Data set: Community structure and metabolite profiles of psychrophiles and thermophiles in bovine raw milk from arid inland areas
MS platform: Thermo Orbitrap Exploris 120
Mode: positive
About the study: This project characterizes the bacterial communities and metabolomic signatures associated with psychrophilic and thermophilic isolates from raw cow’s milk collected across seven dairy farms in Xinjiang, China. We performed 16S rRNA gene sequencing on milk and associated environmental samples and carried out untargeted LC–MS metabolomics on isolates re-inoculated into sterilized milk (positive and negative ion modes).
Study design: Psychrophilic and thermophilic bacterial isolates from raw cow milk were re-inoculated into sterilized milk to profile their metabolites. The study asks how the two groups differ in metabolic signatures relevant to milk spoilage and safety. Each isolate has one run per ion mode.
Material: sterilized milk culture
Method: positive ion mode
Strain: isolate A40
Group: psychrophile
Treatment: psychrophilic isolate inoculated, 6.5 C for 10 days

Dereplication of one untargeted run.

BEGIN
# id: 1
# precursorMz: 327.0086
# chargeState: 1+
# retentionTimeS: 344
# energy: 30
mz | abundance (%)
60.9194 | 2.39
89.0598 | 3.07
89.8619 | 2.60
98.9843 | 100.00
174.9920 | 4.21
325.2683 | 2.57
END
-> Ion formula C9H19Cl3O4P+; adduct and structure open. Estimated probability 0.98.
Structure candidates for C9H18Cl3O4P [M+H]+, most likely first: Tris(1-chloro-2-propyl)phosphate, CC(CCl)OP(=O)(OC(C)CCl)OC(C)CCl 28%; bis(1-chloropropan-2-yl) 2-chloropropyl phosphate, CC(Cl)COP(=O)(OC(C)CCl)OC(C)CCl 5%; Tris(2-chloropropyl) phosphate, CC(Cl)COP(=O)(OCC(C)Cl)OCC(C)Cl 4%; something else 63%

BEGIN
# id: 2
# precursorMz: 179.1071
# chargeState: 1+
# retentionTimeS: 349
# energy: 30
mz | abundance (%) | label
57.0336 | 100.00 | C3H5O+
109.9694 | 2.08 | 
133.0661 | 3.02 | 
151.0759 | 21.81 | C9H11O2+ (C2H4 lost)
155.9754 | 2.47 | 
179.1071 | 47.80 | precursor
END
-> Likely formula C11H14O2 ([M+H]+, ion C11H15O2+). Estimated probability 0.97.
Structure candidates for C11H14O2 [M+H]+, most likely first: 1-(4-ethoxyphenyl)propan-1-one, CCOc1ccc(C(=O)CC)cc1 19%; 5-phenylvaleric acid, O=C(O)CCCCc1ccccc1 5%; something else 76%

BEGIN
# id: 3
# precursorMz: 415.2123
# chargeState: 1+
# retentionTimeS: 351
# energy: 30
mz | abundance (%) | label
119.0857 | 100.00 | C9H11+
120.0891 | 59.91 | 
121.0925 | 3.74 | 
END
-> Ion formula C24H31O6+; adduct and structure open. Estimated probability 0.93.
Structure candidates for C24H30O6 [M+H]+, most likely first: Austinoneol, C=C1C2(C)CC3=C(C)C4(C=CC(=O)OC4(C)C)CCC3(C)C1(C(=O)OC)C(=O)C2O 10%; something else 90%

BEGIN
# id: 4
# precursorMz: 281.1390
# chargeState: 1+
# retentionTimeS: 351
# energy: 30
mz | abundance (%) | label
55.0827 | 7.93 | 
57.0337 | 35.18 | C3H5O+
61.0284 | 19.15 | C2H5O2+
69.0337 | 43.85 | C4H5O+
83.0493 | 12.62 | C5H7O+
85.0287 | 22.12 | C4H5O2+
91.0389 | 9.16 | C3H7O3+
107.0858 | 53.52 | C8H11+
111.0443 | 12.16 | C6H7O2+
119.0866 | 9.67 | C9H11+
135.0807 | 100.00 | C9H11O+
154.9451 | 7.35 | 
END
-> Ion formula C15H21O5+; adduct and structure open. Estimated probability 1.00.
Structure candidates for C15H22O6 [M+H-H2O]+, most likely first: Cc1ccc(C2OC(CO)C(O)C(C(O)CO)O2)cc1C 27%; Cc1ccc(C2OCC(O)C(C(O)C(O)CO)O2)cc1C 9%; Cc1ccc(C2OCC(O)C(C(O)C(O)CO)O2)c(C)c1 7%; something else 57%

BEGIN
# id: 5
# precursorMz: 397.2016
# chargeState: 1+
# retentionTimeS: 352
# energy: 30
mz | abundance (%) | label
57.0699 | 6.96 | C4H9+
69.0335 | 3.19 | 
69.0700 | 4.93 | C5H9+
71.0858 | 5.31 | C5H11+
81.0703 | 5.80 | C6H9+
83.0857 | 7.37 | C6H11+
95.0861 | 9.93 | C7H11+
109.1016 | 10.24 | C8H13+
119.0859 | 100.00 | C9H11+
120.0894 | 5.26 | 
121.1021 | 3.75 | 
123.1172 | 4.51 | C9H15+
133.1020 | 4.80 | C10H13+
135.1172 | 7.70 | C10H15+
147.1168 | 15.78 | C11H15+
151.0747 | 3.36 | 
161.1333 | 9.25 | C12H17+
175.1481 | 6.67 | C13H19+
184.0735 | 21.55 | C9H12O4+•
189.1639 | 3.15 | 
203.1821 | 3.07 | 
264.2684 | 13.87 | 
END
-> Ion formula C24H29O5+; adduct and structure open. Another ion of the same compound would help confirm this. Estimated probability 0.92.

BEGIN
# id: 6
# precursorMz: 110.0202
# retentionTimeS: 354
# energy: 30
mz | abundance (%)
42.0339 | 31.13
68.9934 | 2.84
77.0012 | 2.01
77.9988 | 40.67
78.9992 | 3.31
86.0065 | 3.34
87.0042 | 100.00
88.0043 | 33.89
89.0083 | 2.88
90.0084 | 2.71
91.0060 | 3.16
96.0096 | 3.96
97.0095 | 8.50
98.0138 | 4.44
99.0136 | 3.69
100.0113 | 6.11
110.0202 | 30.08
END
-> Unassigned.

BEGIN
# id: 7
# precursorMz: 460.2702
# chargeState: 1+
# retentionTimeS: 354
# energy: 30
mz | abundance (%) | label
69.0336 | 5.09 | C4H5O+
107.0856 | 2.65 | 
111.0444 | 2.55 | 
119.0857 | 100.00 | C9H11+
120.0892 | 6.68 | 
129.0548 | 4.68 | C6H9O3+
135.0806 | 33.89 | C9H11O+
147.0654 | 2.54 | 
END
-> Level 4: C26H38NO6+.

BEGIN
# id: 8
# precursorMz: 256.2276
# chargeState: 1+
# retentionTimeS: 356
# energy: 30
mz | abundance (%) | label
55.0543 | 15.84 | C4H7+
57.0701 | 25.05 | C4H9+
67.0545 | 34.29 | C5H7+
69.0701 | 61.75 | C5H9+
81.0700 | 61.25 | C6H9+
83.0857 | 50.05 | C6H11+
88.0760 | 16.13 | 
93.0703 | 14.24 | C7H9+
95.0857 | 100.00 | C7H11+
97.1014 | 47.68 | C7H13+
102.0915 | 11.16 | 
107.0859 | 14.88 | C8H11+
109.1014 | 50.45 | C8H13+
111.1170 | 21.91 | C8H15+
121.1014 | 30.17 | C9H13+
123.1172 | 27.78 | C9H15+
133.1014 | 12.36 | C10H13+
135.1172 | 12.61 | C10H15+
137.1330 | 11.86 | C10H17+
147.1169 | 17.62 | 
161.1325 | 11.73 | C12H17+ (C3H13NO2 lost)
203.1803 | 14.26 | C15H23+ (2 H2O + NH3 lost)
END
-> Ion formula C15H30NO2+; adduct and structure open. Estimated probability 1.00.

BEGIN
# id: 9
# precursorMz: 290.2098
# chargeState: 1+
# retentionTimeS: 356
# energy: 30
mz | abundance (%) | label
80.0497 | 19.65 | C5H6N+
88.0763 | 15.56 | C4H10NO+
106.0864 | 21.42 | C4H12NO2+
290.2112 | 100.00 | precursor
END
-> Ion formula C16H29NNaO2+; adduct and structure open. Class: Prenol lipids. Another ion of the same compound would help confirm this. Estimated probability 0.98.

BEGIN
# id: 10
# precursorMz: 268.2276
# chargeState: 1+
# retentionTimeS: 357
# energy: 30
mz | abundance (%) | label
67.0542 | 36.23 | C5H7+
81.0701 | 74.95 | C6H9+
95.0861 | 100.00 | C7H11+
106.0307 | 30.20 | 
109.1017 | 66.16 | C8H13+
121.1015 | 38.87 | C9H13+
136.0621 | 40.28 | 
168.0658 | 27.00 | 
185.0052 | 27.91 | 
END
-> Ion formula C16H30NO2+; adduct and structure open. Estimated probability 1.00.

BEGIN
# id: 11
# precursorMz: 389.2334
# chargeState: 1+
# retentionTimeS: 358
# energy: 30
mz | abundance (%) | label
187.0901 | 2.73 | 
187.1122 | 100.00 | C13H15O+
188.1157 | 7.65 | 
194.0132 | 2.32 | 
269.1902 | 4.54 | C19H25O+
END
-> Likely formula C23H32O5 ([M+H]+, ion C23H33O5+). Estimated probability 0.98.
Structure candidates for C23H32O5 [M+H]+, most likely first: CC(C)c1ccc2c(c1)C(=O)CC1C(C)(C(=O)OCC(O)CO)CCCC21C (in silico) 6%; CC(C)c1ccc2c(c1)C(=O)CC1C(C)(C(=O)OC(CO)CO)CCCC21C (in silico) 4%; something else 90%

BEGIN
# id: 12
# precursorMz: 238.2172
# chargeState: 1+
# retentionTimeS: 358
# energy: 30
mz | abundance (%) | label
57.0700 | 1.40 | C4H9+
89.0601 | 1.46 | 
126.0917 | 8.58 | C7H12NO+
238.2171 | 100.00 | precursor
END
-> Ion formula C15H28NO+; adduct and structure open. Estimated probability 1.00.

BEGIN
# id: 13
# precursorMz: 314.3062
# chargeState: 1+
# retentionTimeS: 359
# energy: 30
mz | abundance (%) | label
57.0701 | 16.80 | C4H9+
71.0858 | 9.50 | C5H11+
73.0286 | 56.20 | C3H5O2+
83.9701 | 3.35 | 
85.1015 | 6.04 | C6H13+
187.1135 | 3.78 | 
268.3009 | 81.54 | C18H38N+ (CH2O2 lost)
268.3380 | 3.63 | 
269.3035 | 10.66 | 
314.3067 | 100.00 | precursor
END
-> Likely formula C19H39NO2 ([M+H]+, ion C19H40NO2+). Estimated probability 0.76.

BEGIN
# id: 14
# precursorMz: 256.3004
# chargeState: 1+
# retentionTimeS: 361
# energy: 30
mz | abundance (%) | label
57.0701 | 10.82 | C4H9+
71.0857 | 6.33 | C5H11+
85.1015 | 2.02 | C6H13+
88.0753 | 1.32 | 
94.1053 | 1.16 | 
102.0914 | 1.13 | 
256.2999 | 100.00 | precursor
END
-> Ion formula C17H38N+; adduct and structure open. Class: Organonitrogen compounds. Estimated probability 1.00.

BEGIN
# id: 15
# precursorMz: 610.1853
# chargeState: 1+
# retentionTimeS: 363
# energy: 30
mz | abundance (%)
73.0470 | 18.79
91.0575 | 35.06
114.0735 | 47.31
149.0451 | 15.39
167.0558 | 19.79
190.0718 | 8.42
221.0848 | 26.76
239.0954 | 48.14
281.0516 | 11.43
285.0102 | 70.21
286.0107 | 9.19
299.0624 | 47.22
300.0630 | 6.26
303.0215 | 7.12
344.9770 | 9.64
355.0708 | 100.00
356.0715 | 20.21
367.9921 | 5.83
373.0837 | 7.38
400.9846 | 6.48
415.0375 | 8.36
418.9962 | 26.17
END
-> Unassigned.

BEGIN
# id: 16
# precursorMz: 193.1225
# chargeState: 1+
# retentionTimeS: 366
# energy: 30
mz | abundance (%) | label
58.0655 | 14.99 | 
71.0494 | 41.77 | C4H7O+
95.0487 | 16.10 | C6H7O+ (C6H10O lost)
107.0497 | 10.61 | C7H7O+ (C5H10O lost)
122.0270 | 6.63 | 
133.0651 | 10.06 | C9H9O+ (C3H8O lost)
135.0447 | 43.58 | C8H7O2+ (C4H10 lost)
147.0811 | 30.69 | C10H11O+ (C2H6O lost)
165.0909 | 7.65 | C10H13O2+ (C2H4 lost)
167.0710 | 9.11 | 
175.1490 | 7.07 | 
193.1226 | 100.00 | precursor
END
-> Likely formula C12H16O2 ([M+H]+, ion C12H17O2+). Estimated probability 0.97.
Structure candidates for C12H16O2 [M+H]+, most likely first: 1-(4-ethoxyphenyl)-2-methylpropan-1-one, CCOc1ccc(C(=O)C(C)C)cc1 16%; 1-(4-ethoxyphenyl)butan-1-one, CCCC(=O)c1ccc(OCC)cc1 10%; something else 74%

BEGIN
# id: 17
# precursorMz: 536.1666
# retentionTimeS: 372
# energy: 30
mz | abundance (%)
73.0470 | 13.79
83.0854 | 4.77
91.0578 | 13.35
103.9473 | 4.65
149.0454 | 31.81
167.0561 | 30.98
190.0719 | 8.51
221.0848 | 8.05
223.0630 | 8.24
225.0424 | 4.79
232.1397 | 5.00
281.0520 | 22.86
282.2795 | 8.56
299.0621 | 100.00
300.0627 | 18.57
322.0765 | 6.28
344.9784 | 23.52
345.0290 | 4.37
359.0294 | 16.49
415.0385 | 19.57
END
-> Unassigned.

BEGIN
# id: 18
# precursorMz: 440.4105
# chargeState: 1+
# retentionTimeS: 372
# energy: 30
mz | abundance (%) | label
57.0700 | 3.76 | 
62.0602 | 21.40 | C2H8NO+
81.0700 | 2.21 | 
84.0809 | 2.25 | 
85.0649 | 7.34 | C5H9O+
102.0915 | 10.58 | C5H12NO+
123.1170 | 5.22 | C9H15+
283.2637 | 41.04 | C18H35O2+
284.2671 | 15.65 | 
300.2903 | 16.70 | C18H38NO2+
301.2937 | 7.18 | 
340.3215 | 100.00 | C21H42NO2+
341.3248 | 49.93 | 
342.3282 | 4.64 | 
440.4105 | 29.69 | precursor
END
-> Likely formula C27H53NO3 ([M+H]+, ion C27H54NO3+). Estimated probability 0.95.
Structure candidates for C27H53NO3 [M+H]+, most likely first: CCCCCCCCCCCCCCCC(=O)OCCN1C(C)(C)CC(O)CC1(C)C (in silico) 20%; something else 80%

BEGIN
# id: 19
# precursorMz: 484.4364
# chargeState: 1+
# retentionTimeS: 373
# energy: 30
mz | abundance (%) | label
59.0493 | 4.71 | C3H7O+
62.0600 | 7.23 | C2H8NO+
73.0286 | 21.85 | C3H5O2+
85.0648 | 3.88 | 
102.0918 | 6.73 | C5H12NO+
103.0756 | 3.73 | 
123.1172 | 6.00 | C9H15+
129.0913 | 6.82 | C7H13O2+
283.2639 | 29.49 | C18H35O2+
284.2681 | 3.45 | 
300.2893 | 6.45 | 
340.3216 | 100.00 | C21H42NO2+
341.3243 | 15.16 | 
366.3364 | 3.11 | 
484.4368 | 20.17 | precursor
END
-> Best ion formula, uncertain: C29H58NO4+. Estimated probability 0.88.

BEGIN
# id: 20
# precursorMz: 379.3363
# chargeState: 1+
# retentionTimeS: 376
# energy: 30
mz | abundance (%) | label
57.0701 | 18.77 | C4H9+
69.0700 | 100.00 | C5H9+
81.0702 | 12.57 | C6H9+
83.0859 | 16.26 | C6H11+
95.0860 | 12.74 | C7H11+
107.0856 | 17.40 | C8H11+
109.1017 | 11.24 | C8H13+
145.1016 | 12.47 | C11H13+
159.1178 | 18.52 | C12H15+
167.8837 | 8.18 | 
217.2686 | 8.55 | 
253.1961 | 9.52 | C19H25+
306.9430 | 9.67 | 
326.3911 | 8.37 | 
379.3376 | 12.30 | precursor
END
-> Ion formula C28H43+; adduct and structure open. Estimated probability 0.99.
Structure candidates, most likely first: Ergosterol, CC(C)C(C)C=CC(C)C1CCC2C3=CC=C4CC(O)CCC4(C)C3CCC21C as [M+H-H2O]+ 30%; CC1=C(C=CC2=CCCC3(C)C2CCC3C(C)C=CC(C)C(C)C)CC(O)CC1 as [M+H-H2O]+ 4%; 5alpha-ergosta-7,22-diene-3beta,5-diol, CC(C)C(C)C=CC(C)C1CCC2C3=CCC4(O)CC(O)CCC4(C)C3CCC21C as [M+H-2H2O]+ 4%; CC(C)C(C)C=CC(C)C1CCC2C3C(O)C=C4CC(O)CCC4(C)C3CCC12C as [M+H-2H2O]+ 4%; something else 58%

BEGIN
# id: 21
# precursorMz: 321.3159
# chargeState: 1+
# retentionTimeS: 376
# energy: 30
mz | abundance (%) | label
55.0543 | 32.76 | C4H7+
57.0700 | 46.95 | C4H9+
67.0544 | 29.76 | C5H7+
69.0700 | 100.00 | C5H9+
71.0857 | 25.22 | C5H11+
81.0700 | 63.38 | C6H9+
83.0857 | 99.90 | C6H11+
85.1013 | 14.32 | C6H13+
93.0700 | 9.90 | C7H9+
95.0857 | 73.97 | C7H11+
97.1013 | 83.45 | C7H13+
107.0856 | 11.85 | C8H11+
109.1013 | 50.78 | C8H13+
111.1170 | 39.09 | C8H15+
121.1013 | 26.22 | C9H13+
123.1170 | 26.27 | C9H15+
125.1326 | 9.51 | C9H17+
135.1171 | 29.10 | C10H15+
137.1327 | 10.75 | C10H17+
149.1328 | 19.73 | C11H17+
303.3054 | 30.18 | C22H39+ (H2O lost)
321.3159 | 47.88 | precursor
END
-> Ion formula C22H41O+; adduct and structure open. Estimated probability 1.00.

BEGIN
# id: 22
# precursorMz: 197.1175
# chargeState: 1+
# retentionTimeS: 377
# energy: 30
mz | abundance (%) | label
57.0700 | 63.23 | C4H9+
71.0494 | 5.33 | C4H7O+
81.0340 | 7.58 | C5H5O+
83.0858 | 7.02 | C6H11+
95.0494 | 13.21 | C6H7O+
97.0286 | 41.43 | C5H5O2+
99.0443 | 20.07 | C5H7O2+ (C6H10O lost)
105.0336 | 17.99 | C7H5O+ (C4H12O2 lost)
107.0861 | 3.95 | 
113.0597 | 4.43 | C6H9O2+ (C5H8O lost)
119.0494 | 6.06 | C8H7O+ (C3H10O2 lost)
123.0441 | 32.67 | C7H7O2+ (C4H10O lost)
123.1173 | 4.01 | C9H15+ (C2H2O3 lost)
137.0966 | 10.72 | C9H13O+ (C2H4O2 lost)
141.0549 | 100.00 | C7H9O3+ (C4H8 lost)
141.0912 | 4.54 | C8H13O2+ (C3H4O lost)
142.0585 | 7.40 | 
151.1121 | 20.48 | C10H15O+ (CH2O2 lost)
163.1479 | 3.75 | 
179.1070 | 64.79 | C11H15O2+ (H2O lost)
180.1101 | 5.37 | 
197.1168 | 31.62 | precursor
END
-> Ion formula C11H17O3+; adduct and structure open. Estimated probability 1.00.

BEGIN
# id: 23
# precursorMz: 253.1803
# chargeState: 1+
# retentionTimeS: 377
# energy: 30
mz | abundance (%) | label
57.0700 | 37.50 | C4H9+
58.0734 | 2.99 | 
69.0703 | 2.76 | 
81.0339 | 2.73 | 
81.0697 | 2.43 | 
83.0858 | 4.38 | C6H11+
95.0494 | 4.40 | C6H7O+
95.0861 | 3.84 | 
97.0286 | 11.46 | C5H5O2+
97.1009 | 2.02 | 
99.0443 | 4.93 | C5H7O2+
123.0445 | 9.24 | C7H7O2+
141.0549 | 90.82 | C7H9O3+
142.0583 | 11.17 | 
151.1124 | 4.65 | C10H15O+
179.1073 | 29.15 | C11H15O2+ (C4H10O lost)
180.1112 | 6.02 | 
197.0932 | 2.32 | 
197.1176 | 100.00 | C11H17O3+ (C4H8 lost)
197.1413 | 2.97 | 
198.1209 | 23.52 | 
END
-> Likely formula C15H24O3 ([M+H]+, ion C15H25O3+). Estimated probability 0.93.
Structure candidates for C15H24O3 [M+H]+, most likely first: 5,7-ditert-butyl-8-oxabicyclo[3.2.1]octane-3,6-dione, CC(C)(C)C1C(=O)C2(C(C)(C)C)CC(=O)CC1O2 9%; CC(C)(C)CC(=O)C=CC=CC(=O)OC(C)(C)C (in silico) 4%; something else 87%

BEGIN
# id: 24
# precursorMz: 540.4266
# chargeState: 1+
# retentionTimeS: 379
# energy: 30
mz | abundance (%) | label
62.0601 | 2.49 | 
81.0700 | 6.51 | C6H9+
102.0915 | 9.84 | C5H12NO+
123.1170 | 28.39 | C9H15+
270.2800 | 4.67 | C17H36NO+
283.2636 | 26.78 | C18H35O2+
284.2658 | 3.03 | 
340.3215 | 100.00 | C21H42NO2+
341.3249 | 17.02 | 
366.3372 | 5.85 | C23H44NO2+
540.4280 | 7.34 | precursor
END
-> Ion formula C31H58NO6+; adduct and structure open. Estimated probability 0.96.

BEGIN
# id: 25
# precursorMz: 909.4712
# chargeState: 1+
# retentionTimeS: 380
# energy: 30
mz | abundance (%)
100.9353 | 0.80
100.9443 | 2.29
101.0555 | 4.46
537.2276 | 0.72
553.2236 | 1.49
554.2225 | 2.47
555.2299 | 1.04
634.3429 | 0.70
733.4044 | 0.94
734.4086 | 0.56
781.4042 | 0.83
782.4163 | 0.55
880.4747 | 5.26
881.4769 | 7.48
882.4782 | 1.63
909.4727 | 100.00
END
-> Not annotated.
